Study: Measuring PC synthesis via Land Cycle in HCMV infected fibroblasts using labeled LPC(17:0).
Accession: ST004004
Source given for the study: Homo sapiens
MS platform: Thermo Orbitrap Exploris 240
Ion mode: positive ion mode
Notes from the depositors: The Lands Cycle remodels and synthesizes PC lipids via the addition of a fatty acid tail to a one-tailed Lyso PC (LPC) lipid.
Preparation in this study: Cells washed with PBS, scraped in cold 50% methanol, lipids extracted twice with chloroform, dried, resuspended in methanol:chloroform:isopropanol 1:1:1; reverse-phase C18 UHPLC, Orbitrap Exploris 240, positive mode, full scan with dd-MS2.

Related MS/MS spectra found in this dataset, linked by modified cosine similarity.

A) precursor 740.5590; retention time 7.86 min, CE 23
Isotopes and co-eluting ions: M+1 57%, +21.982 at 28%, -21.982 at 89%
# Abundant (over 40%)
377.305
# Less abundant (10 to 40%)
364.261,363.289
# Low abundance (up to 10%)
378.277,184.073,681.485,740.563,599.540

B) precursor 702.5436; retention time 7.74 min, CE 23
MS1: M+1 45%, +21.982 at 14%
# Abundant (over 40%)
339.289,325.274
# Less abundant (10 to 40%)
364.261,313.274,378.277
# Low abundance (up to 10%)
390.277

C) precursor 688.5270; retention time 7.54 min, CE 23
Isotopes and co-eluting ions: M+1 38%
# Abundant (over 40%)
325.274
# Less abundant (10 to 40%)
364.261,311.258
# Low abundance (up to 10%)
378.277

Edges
A - C: 52.032 (+C4H4)
B - C: 14.017 (+CH2)

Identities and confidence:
C: C38H75NO7P+; most likely C38H74NO7P as [M+H]+. No structure assigned. Likely class: Glycerophospholipids.
A: Composition C42H79NO7P+; not identified further. Likely class: Glycerophospholipids.
B: C39H77NO7P+; most likely C39H76NO7P as [M+H]+. No structure assigned. Likely class: Glycerophospholipids.
